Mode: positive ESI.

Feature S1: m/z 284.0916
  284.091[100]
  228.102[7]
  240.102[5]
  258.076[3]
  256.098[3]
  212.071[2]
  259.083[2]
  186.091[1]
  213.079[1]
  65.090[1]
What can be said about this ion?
Ion formula C16H14NO4+; adduct and structure open. Confidence 0.97. Retention time: 934 s.
Assigned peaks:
  186.091 C12H12NO+ (loss of C4H2O3)
  212.071 C13H10NO2+ (loss of C3H4O2)
  213.079 C13H11NO2+•
  228.102 C14H14NO2+ (loss of C2O2)
  240.102 C15H14NO2+ (loss of CO2)
  258.076 C14H12NO4+ (loss of C2H2)
  259.083 C14H13NO4+•
  284.091 C16H14NO4+ (precursor)

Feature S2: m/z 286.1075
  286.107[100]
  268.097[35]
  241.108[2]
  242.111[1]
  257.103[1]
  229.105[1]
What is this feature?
Ion formula C16H16NO4+; adduct and structure open. Likely class: Coumarins and derivatives. Confidence 0.99. Retention time: 937 s.
Assigned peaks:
  268.097 C16H14NO3+ (loss of H2O)
  286.107 C16H16NO4+ (precursor)

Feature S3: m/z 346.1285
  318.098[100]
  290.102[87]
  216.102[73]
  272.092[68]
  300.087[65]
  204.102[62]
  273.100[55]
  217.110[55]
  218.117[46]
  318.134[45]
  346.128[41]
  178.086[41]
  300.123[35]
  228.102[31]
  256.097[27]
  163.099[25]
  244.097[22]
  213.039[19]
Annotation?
Ion formula C18H20NO6+; adduct and structure open. Confidence 0.99. Retention time: 942 s.
Assigned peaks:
  163.099 C10H13NO+•
  178.086 C10H12NO2+
  204.102 C12H14NO2+
  213.039 C9H9O6+
  216.102 C13H14NO2+
  217.110 C13H15NO2+•
  218.117 C13H16NO2+
  228.102 C14H14NO2+
  244.097 C14H14NO3+
  256.097 C15H14NO3+ (loss of C3H6O3)
  272.092 C15H14NO4+ (loss of C3H6O2)
  273.100 C15H15NO4+•
  290.102 C15H16NO5+ (loss of C3H4O)
  300.087 C16H14NO5+ (loss of C2H6O)
  300.123 C17H18NO4+ (loss of CH2O2)
  318.098 C16H16NO6+ (loss of C2H4)
  318.134 C17H20NO5+ (loss of CO)
  346.128 C18H20NO6+ (precursor)

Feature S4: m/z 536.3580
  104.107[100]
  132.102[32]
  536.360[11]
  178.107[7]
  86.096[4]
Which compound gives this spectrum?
Level 4: C30H50NO7+. Retention time: 966 s.
Assigned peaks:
  104.107 C5H14NO+
  132.102 C6H14NO2+
  178.107 C7H16NO4+
  536.360 C30H50NO7+ (precursor)

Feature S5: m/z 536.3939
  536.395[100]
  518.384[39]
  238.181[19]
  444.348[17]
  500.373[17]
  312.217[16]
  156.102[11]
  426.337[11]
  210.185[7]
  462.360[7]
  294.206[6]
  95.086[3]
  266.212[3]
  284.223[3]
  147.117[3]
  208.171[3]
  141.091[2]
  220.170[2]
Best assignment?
Best ion formula, uncertain: C31H54NO6+. Confidence 0.81. Retention time: 985 s.
Assigned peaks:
  95.086 C7H11+
  141.091 C8H13O2+
  147.117 C11H15+
  156.102 C8H14NO2+
  210.185 C13H24NO+
  220.170 C14H22NO+
  238.181 C14H24NO2+
  266.212 C16H28NO2+
  294.206 C17H28NO3+
  312.217 C17H30NO4+
  426.337 C28H44NO2+
  444.348 C28H46NO3+ (loss of C3H8O3)
  500.373 C31H50NO4+ (loss of 2 H2O)
  518.384 C31H52NO5+ (loss of H2O)
  536.395 C31H54NO6+ (precursor)

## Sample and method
Source given for the study: environmental samples
MS platform: Q Exactive
Preparation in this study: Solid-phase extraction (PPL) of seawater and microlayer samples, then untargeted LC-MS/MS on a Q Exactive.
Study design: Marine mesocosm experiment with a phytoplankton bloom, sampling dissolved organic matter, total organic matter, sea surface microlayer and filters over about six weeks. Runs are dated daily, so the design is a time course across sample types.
Extract: solid-phase extraction (PPL)
Material: total organic matter
Setting: seaspray mesocosm
Title: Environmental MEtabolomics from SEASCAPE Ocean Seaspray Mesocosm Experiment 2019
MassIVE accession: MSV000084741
